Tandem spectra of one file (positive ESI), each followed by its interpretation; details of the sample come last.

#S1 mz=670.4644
strong (>30%): 119.0857 [C9H11+]
medium (5-30%): 81.0701 [C6H9+] 83.0859 [C6H11+] 85.1014 [C6H13+] 95.0855 [C7H11+] 97.1014 [C7H13+] 107.0493 [C7H7O+] 109.1013 [C8H13+] 111.0444 [C6H7O2+] 129.0549 [C6H9O3+] 135.0807 [C9H11O+] 239.2370 [C16H31O+] 385.2950 [C22H41O5+] 501.3575 519.3704 [C31H51O6+] 589.4446 [C31H61N2O8+ loss of C4H3NO]
weak (<5%): 91.0543 [C7H7+] 107.0857 [C8H11+]
Annotation: The ion is best explained as C35H64N3O9+. RT = 603 s

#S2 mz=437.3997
strong (>30%): 81.0701 [C6H9+] 95.0856 [C7H11+] 109.1013 [C8H13+] 123.1169 [C9H15+] 419.3896 [C28H51O2+ loss of H2O]
medium (5-30%): 79.0545 [C6H7+] 83.0858 [C6H11+] 97.1013 [C7H13+] 107.0857 [C8H11+] 111.1167 [C8H15+] 121.1011 [C9H13+] 135.1169 [C10H15+] 137.1328 [C10H17+] 149.1324 [C11H17+] 373.3828 [C27H49+ loss of CH2O2 + H2O] 383.3680 [C28H47+ loss of 3 H2O] 391.3932 [C27H51O+ loss of CH2O2] 401.3780 [C28H49O+ loss of 2 H2O]
Annotation: The ion is C28H53O3+. Estimated probability 0.98. RT = 603 s

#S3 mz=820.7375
strong (>30%): 547.4725 [C35H63O4+] 549.4886 [C35H65O4+]
medium (5-30%): 81.0701 [C6H9+] 83.0860 [C6H11+] 85.1015 [C6H13+] 93.0700 [C7H9+] 95.0856 [C7H11+] 97.1015 [C7H13+] 109.1011 [C8H13+] 121.1013 [C9H13+] 123.1170 [C9H15+] 135.1171 [C10H15+] 237.2229
weak (<5%): 79.0544 107.0859 [C8H11+] 137.1329 [C10H17+] 206.2027 239.2368 [C16H31O+]
Annotation: Lipid: TG 48:2 (C51H94O6, [M+NH4]+). RT = 606 s

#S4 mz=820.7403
strong (>30%): 547.4722 [C35H63O4+] 549.4879 [C35H65O4+]
medium (5-30%): 81.0702 [C6H9+] 83.0856 [C6H11+] 85.1014 [C6H13+] 95.0856 [C7H11+] 97.1013 [C7H13+] 107.0855 [C8H11+] 109.1015 [C8H13+] 121.1011 [C9H13+] 123.1169 [C9H15+] 135.1170 [C10H15+] 237.2217 [C16H29O+]
weak (<5%): 79.0546 93.0699 111.1168 [C8H15+] 137.1327 [C10H17+] 239.2367 [C16H31O+]
Annotation: Level 3: TG 48:2 | C51H94O6 | [M+NH4]+. RT = 610 s

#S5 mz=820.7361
strong (>30%): 547.4730 [C35H63O4+] 549.4880 [C35H65O4+]
medium (5-30%): 81.0702 [C6H9+] 83.0857 [C6H11+] 85.1014 [C6H13+] 93.0700 [C7H9+] 95.0857 [C7H11+] 97.1012 [C7H13+] 109.1010 [C8H13+] 111.1170 [C8H15+] 121.1012 [C9H13+] 123.1168 [C9H15+] 135.1169 [C10H15+] 237.2217 [C16H29O+]
weak (<5%): 79.0545 [C6H7+] 219.2094 239.2370 549.5734
Annotation: Lipid: TG 48:2 (C51H94O6, [M+NH4]+). RT = 611 s

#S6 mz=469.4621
strong (>30%): 81.0701 [C6H9+] 83.0858 [C6H11+] 95.0856 [C7H11+] 97.1013 [C7H13+] 109.1013 [C8H13+] 127.1118 [C8H15O+]
medium (5-30%): 85.1013 [C6H13+] 111.1169 [C8H15+] 123.1168 [C9H15+] 125.1325 [C9H17+] 137.1325 [C10H17+] 143.1431 [C9H19O+] 145.1225 [C8H17O2+] 151.1483 [C11H19+] 155.1431 [C10H19O+] 291.3038 433.4412 [C30H57O+ loss of 2 H2O] 451.4510 [C30H59O2+ loss of H2O]
Annotation: C30H61O3+; most likely C30H60O3 as [M+H]+. No structure assigned. Estimated probability 0.72. RT = 611 s

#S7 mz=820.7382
strong (>30%): 547.4724 [C35H63O4+] 549.4876 [C35H65O4+]
medium (5-30%): 81.0701 [C6H9+] 83.0858 [C6H11+] 85.1014 [C6H13+] 93.0700 [C7H9+] 95.0857 [C7H11+] 97.1014 [C7H13+] 107.0856 [C8H11+] 109.1012 [C8H13+] 111.1170 [C8H15+] 121.1013 [C9H13+] 123.1170 [C9H15+] 135.1171 [C10H15+] 149.1327 [C11H17+] 237.2211 [C16H29O+]
weak (<5%): 79.0546 137.1328 [C10H17+]
Annotation: Lipid: TG 48:2 (C51H94O6, [M+NH4]+). RT = 613 s

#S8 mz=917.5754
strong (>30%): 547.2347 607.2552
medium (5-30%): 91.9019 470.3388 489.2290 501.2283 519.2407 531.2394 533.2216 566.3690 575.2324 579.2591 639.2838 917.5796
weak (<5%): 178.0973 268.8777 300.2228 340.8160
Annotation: No confident match or formula. RT = 618 s

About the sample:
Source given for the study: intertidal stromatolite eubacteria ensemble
Instrument: Q Exactive
Preparation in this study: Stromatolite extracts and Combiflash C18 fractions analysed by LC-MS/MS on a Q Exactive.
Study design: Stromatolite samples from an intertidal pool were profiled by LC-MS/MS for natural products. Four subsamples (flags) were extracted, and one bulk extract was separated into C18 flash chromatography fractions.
This injection: setting: intertidal pool
Dataset: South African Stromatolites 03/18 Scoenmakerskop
